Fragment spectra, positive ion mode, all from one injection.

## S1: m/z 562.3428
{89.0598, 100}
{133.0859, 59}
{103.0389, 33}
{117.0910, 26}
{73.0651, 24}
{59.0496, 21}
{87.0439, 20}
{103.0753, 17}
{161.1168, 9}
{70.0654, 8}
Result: Ion C24H52NO13+, likely [M+NH4]+ of C24H48O13; structure open. RT 3.4 min.
Assigned peaks: 161.1168 C8H17O3+; 133.0859 C6H13O3+; 117.0910 C6H13O2+; 103.0753 C5H11O2+; 103.0389 C4H7O3+; 89.0598 C4H9O2+; 87.0439 C4H7O2+; 73.0651 C4H9O+; 59.0496 C3H7O+
Possible structures for C24H48O13 [M+NH4]+ (probability): 0.19 CCOC(=O)COCCOCCOCCOCCOCCOCCOCCOCCOCCOCCO (in silico); 0.03 COC(=O)CCOCCOCCOCCOCCOCCOCCOCCOCCOCCOCCO; 0.78 none of these

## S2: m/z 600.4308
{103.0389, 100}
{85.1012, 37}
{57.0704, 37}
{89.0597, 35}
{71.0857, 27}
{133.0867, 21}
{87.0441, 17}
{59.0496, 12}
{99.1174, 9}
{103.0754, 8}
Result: Ion C29H62NO11+, likely [M+NH4]+ of C29H58O11; structure open. RT 6.5 min.
Assigned peaks: 133.0867 C6H13O3+; 103.0754 C5H11O2+; 103.0389 C4H7O3+; 99.1174 C7H15+; 89.0597 C4H9O2+; 87.0441 C4H7O2+; 85.1012 C6H13+; 71.0857 C5H11+; 59.0496 C3H7O+; 57.0704 C4H9+
Possible structures for C29H58O11 [M+NH4]+ (probability): 0.19 CCCCCCCCCCCOCCOCCOCCOCCOCCOCCOCCOCCOCC(=O)O (in silico); 0.81 none of these

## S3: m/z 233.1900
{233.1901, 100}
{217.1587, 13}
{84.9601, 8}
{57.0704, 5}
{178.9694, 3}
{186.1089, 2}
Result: Composition C16H25O+; not identified further. RT 6.5 min.
Assigned peaks: 233.1901 precursor; 217.1587 C15H21O+; 57.0704 C4H9+

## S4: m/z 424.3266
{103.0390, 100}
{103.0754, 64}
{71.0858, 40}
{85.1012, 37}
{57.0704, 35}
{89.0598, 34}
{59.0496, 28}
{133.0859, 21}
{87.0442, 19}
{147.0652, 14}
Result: Ion C21H46NO7+, likely [M+NH4]+ of C21H42O7; structure open. RT 6.5 min.
Assigned peaks: 147.0652 C6H11O4+; 133.0859 C6H13O3+; 103.0754 C5H11O2+; 103.0390 C4H7O3+; 89.0598 C4H9O2+; 87.0442 C4H7O2+; 85.1012 C6H13+; 71.0858 C5H11+; 59.0496 C3H7O+; 57.0704 C4H9+
Possible structures for C21H42O7 [M+NH4]+ (probability): 0.50 CCCCCCCCCCCOCCOCCOCCOCCOCC(=O)O; 0.50 none of these

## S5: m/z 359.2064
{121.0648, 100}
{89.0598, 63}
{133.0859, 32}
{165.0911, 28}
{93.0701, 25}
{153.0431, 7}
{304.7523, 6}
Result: Composition C18H31O7+; not identified further. RT 3.9 min.
Assigned peaks: 165.0911 C10H13O2+; 133.0859 C6H13O3+; 121.0648 C8H9O+; 93.0701 C7H9+; 89.0598 C4H9O2+

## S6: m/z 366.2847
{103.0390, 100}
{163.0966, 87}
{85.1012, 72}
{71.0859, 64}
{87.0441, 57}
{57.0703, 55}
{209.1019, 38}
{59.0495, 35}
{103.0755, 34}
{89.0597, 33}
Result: Ion C18H40NO6+, likely [M+NH4]+ of C18H36O6; structure open. RT 6.1 min.
Assigned peaks: 209.1019 C8H17O6+; 163.0966 C7H15O4+; 103.0755 C5H11O2+; 103.0390 C4H7O3+; 89.0597 C4H9O2+; 87.0441 C4H7O2+; 85.1012 C6H13+; 71.0859 C5H11+; 59.0495 C3H7O+; 57.0703 C4H9+
Possible structures for C18H36O6 [M+NH4]+ (probability): 0.44 2-[2-[2-(2-decoxyethoxy)ethoxy]ethoxy]acetic acid, CCCCCCCCCCOCCOCCOCCOCC(=O)O; 0.56 none of these

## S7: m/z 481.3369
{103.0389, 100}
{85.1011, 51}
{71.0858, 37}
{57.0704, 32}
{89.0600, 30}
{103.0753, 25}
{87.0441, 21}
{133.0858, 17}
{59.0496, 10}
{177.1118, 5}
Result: Ion C24H49O9+, likely [M+H]+ of C24H48O9; structure open. RT 6.1 min.
Assigned peaks: 177.1118 C8H17O4+; 133.0858 C6H13O3+; 103.0753 C5H11O2+; 103.0389 C4H7O3+; 89.0600 C4H9O2+; 87.0441 C4H7O2+; 85.1011 C6H13+; 71.0858 C5H11+; 59.0496 C3H7O+; 57.0704 C4H9+
Possible structures for C24H48O9 [M+H]+ (probability): 0.16 CCCCCCCCCCOCCOCCOCCOCCOCCOCCOCC(=O)O; 0.84 none of these

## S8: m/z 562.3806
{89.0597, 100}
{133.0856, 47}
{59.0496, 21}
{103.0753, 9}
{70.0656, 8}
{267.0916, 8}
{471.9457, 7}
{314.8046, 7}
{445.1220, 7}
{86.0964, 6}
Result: Ion C25H56NO12+, likely [M+NH4]+ of C25H52O12; structure open. Likely class: Organooxygen compounds. RT 3.5 min.
Assigned peaks: 133.0856 C6H13O3+; 103.0753 C5H11O2+; 89.0597 C4H9O2+; 59.0496 C3H7O+
Possible structures for C25H52O12 [M+NH4]+ (probability): 0.06 CC(C)OCCOCCOCCOCCOCCOCCOCCOCCOCCOCCOCCO; 0.05 CCOCCOCCOCCOCCOCCOCCOCCOCCOCCOCCOCCOC; 0.04 CC(COCCOCCOCCOCCOCCO)OCC(C)OCC(C)OCCOCCOCCO (in silico); 0.85 none of these

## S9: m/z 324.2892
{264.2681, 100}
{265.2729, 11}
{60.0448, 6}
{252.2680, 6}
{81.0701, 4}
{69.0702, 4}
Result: Composition C20H38NO2+; not identified further. RT 6.8 min.
Assigned peaks: 264.2681 C18H34N+; 252.2680 C17H34N+; 81.0701 C6H9+; 69.0702 C5H9+; 60.0448 C2H6NO+

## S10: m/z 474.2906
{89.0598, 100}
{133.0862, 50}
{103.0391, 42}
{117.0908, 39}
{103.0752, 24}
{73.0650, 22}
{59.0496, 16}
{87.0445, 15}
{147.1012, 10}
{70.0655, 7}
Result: Ion C20H44NO11+, likely [M+NH4]+ of C20H40O11; structure open. RT 3.2 min.
Assigned peaks: 147.1012 C7H15O3+; 133.0862 C6H13O3+; 117.0908 C6H13O2+; 103.0752 C5H11O2+; 103.0391 C4H7O3+; 89.0598 C4H9O2+; 87.0445 C4H7O2+; 73.0650 C4H9O+; 59.0496 C3H7O+
Possible structures for C20H40O11 [M+NH4]+ (probability): 0.16 COCCOCCOCCOCCOCCOCCOCCOCCOCC(=O)OC; 0.06 CCOC(=O)COCCOCCOCCOCCOCCOCCOCCOCCO (in silico); 0.03 COC(=O)CCOCCOCCOCCOCCOCCOCCOCCOCCO; 0.75 none of these

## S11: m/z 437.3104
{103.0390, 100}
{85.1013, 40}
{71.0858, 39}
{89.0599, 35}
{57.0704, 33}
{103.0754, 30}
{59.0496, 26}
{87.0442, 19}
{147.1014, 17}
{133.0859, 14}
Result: Ion C22H45O8+, likely [M+H]+ of C22H44O8; structure open. RT 6.2 min.
Assigned peaks: 147.1014 C7H15O3+; 133.0859 C6H13O3+; 103.0754 C5H11O2+; 103.0390 C4H7O3+; 89.0599 C4H9O2+; 87.0442 C4H7O2+; 85.1013 C6H13+; 71.0858 C5H11+; 59.0496 C3H7O+; 57.0704 C4H9+
Possible structures for C22H44O8 [M+H]+ (probability): 0.23 CCCCCCCCCCOCCOCCOCCOCCOCCOCC(=O)O; 0.77 none of these

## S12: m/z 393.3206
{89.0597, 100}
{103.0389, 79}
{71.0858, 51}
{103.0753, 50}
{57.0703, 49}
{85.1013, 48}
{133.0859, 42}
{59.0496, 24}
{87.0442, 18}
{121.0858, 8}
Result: Composition C21H45O6+; not identified further. RT 6.4 min.
Assigned peaks: 121.0858 C5H13O3+; 103.0753 C5H11O2+; 103.0389 C4H7O3+; 87.0442 C4H7O2+; 85.1013 C6H13+; 71.0858 C5H11+; 59.0496 C3H7O+; 57.0703 C4H9+

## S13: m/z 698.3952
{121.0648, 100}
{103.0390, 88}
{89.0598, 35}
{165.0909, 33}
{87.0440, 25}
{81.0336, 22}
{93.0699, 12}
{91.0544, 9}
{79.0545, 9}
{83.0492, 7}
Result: Ion C32H60NO15+, likely [M+NH4]+ of C32H56O15; structure open. RT 4.4 min.
Assigned peaks: 165.0909 C10H13O2+; 121.0648 C8H9O+; 103.0390 C4H7O3+; 93.0699 C7H9+; 91.0544 C7H7+; 89.0598 C4H9O2+; 87.0440 C4H7O2+; 83.0492 C5H7O+; 81.0336 C5H5O+; 79.0545 C6H7+
Possible structures for C32H56O15 [M+NH4]+ (probability): 0.35 O=C(O)COCCOCCOCCOCCOCCOCCOCCOCCOCCOCCOCCOCCOc1ccccc1; 0.65 none of these

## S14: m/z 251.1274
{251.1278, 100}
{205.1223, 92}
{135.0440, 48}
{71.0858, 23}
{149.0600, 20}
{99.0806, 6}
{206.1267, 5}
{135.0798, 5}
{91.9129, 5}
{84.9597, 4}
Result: Ion C14H19O4+, likely [M+H]+ of C14H18O4; structure open. RT 5.0 min.
Assigned peaks: 251.1278 precursor; 205.1223 C13H17O2+; 149.0600 C9H9O2+; 135.0798 C9H11O+; 135.0440 C8H7O2+; 99.0806 C6H11O+; 71.0858 C5H11+

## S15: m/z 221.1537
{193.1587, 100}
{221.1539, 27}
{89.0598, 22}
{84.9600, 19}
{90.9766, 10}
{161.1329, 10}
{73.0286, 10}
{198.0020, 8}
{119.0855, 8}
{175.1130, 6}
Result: Composition C14H21O2+; not identified further. RT 3.8 min.
Assigned peaks: 221.1539 precursor; 193.1587 C13H21O+; 161.1329 C12H17+; 119.0855 C9H11+; 73.0286 C3H5O2+
Possible structures for C14H20O2 [M+H]+ (probability): 0.16 COC=C1CCC2C(C)C(=O)C12C=C(C)C; 0.10 CC(=O)C=CC1(C)C(=O)C2CC2CC1(C)C; 0.10 2,2-dimethyl-5,5-bis(prop-2-enyl)cyclohexane-1,4-dione, C=CCC1(CC=C)CC(=O)C(C)(C)CC1=O; 0.64 none of these

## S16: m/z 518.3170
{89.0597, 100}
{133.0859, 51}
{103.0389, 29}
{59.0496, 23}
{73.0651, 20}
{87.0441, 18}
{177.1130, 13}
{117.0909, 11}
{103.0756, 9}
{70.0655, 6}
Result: Ion C22H48NO12+, likely [M+NH4]+ of C22H44O12; structure open. RT 3.3 min.
Assigned peaks: 177.1130 C8H17O4+; 133.0859 C6H13O3+; 117.0909 C6H13O2+; 103.0756 C5H11O2+; 103.0389 C4H7O3+; 89.0597 C4H9O2+; 87.0441 C4H7O2+; 73.0651 C4H9O+; 59.0496 C3H7O+
Possible structures (probability): 0.10 COC(=O)CCOCCOCCOCCOCCOCCOCCOCCOCCOCCO as [M+NH4]+; 0.07 OCCOCCOCCOCCOCCOC=COCCOCCOCCOCCOCCO as [M+NH4]+ (in silico); 0.03 NOCCOCCOCCOCCOCCOCCOCCOCCOCCOCCOCCO as [M+H]+; 0.80 none of these

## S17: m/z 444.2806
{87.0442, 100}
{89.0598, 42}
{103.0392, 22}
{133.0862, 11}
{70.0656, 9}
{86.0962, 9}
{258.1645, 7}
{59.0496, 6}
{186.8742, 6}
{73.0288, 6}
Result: Ion C19H42NO10+, likely [M+NH4]+ of C19H38O10; structure open. RT 3.2 min.
Assigned peaks: 133.0862 C6H13O3+; 103.0392 C4H7O3+; 89.0598 C4H9O2+; 87.0442 C4H7O2+; 73.0288 C3H5O2+; 59.0496 C3H7O+
Possible structures for C19H38O10 [M+NH4]+ (probability): 0.08 CCOC(=O)CCOCCOCCOCCOCCOCCOCCOCCO; 0.03 COCCOCCOCCOCCOCCOCCOCCOCCOC(C)=O; 0.03 CCOC(=O)COCCOCCOCCOCCOCCOCCOCCOC; 0.03 OCCOCCOCCOCCOCCOCCOCCOCCOCC1CO1; 0.83 none of these

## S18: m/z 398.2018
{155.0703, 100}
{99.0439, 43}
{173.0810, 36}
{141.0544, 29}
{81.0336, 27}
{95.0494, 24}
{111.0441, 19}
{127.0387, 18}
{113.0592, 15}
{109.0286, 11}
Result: Ion formula probably C16H32NO10+. RT 4.9 min.
Assigned peaks: 173.0810 C8H13O4+; 155.0703 C8H11O3+; 141.0544 C7H9O3+; 127.0387 C6H7O3+; 113.0592 C6H9O2+; 111.0441 C6H7O2+; 109.0286 C6H5O2+; 99.0439 C5H7O2+; 95.0494 C6H7O+; 81.0336 C5H5O+

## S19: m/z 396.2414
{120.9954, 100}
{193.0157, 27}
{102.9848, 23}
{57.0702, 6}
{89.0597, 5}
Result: Ion C18H38NO6S+, likely [M+NH4]+ of C18H34O6S; structure open. Likely class: Carboxylic acids and derivatives. RT 7.0 min.
Assigned peaks: 120.9954 C3H5O3S+; 102.9848 C3H3O2S+; 89.0597 C4H9O2+; 57.0702 C4H9+
Possible structures for C18H34O6S [M+NH4]+ (probability): 0.17 CCCCCCCCCCCCOC(=O)CCS(=O)(=O)CCC(=O)O (in silico); 0.83 none of these

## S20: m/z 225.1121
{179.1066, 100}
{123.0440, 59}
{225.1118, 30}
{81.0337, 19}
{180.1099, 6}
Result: Ion C12H17O4+, likely [M+H]+ of C12H16O4; structure open. RT 4.5 min.
Assigned peaks: 225.1118 precursor; 179.1066 C11H15O2+; 123.0440 C7H7O2+; 81.0337 C5H5O+

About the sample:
Organism: Homo sapiens
Acquired on: Q Exactive
Extract: 80% methanol
Time: 16:00 h
Material: saliva
Title: SEED - Saliva Dataset
Keywords: saliva, human, SEED
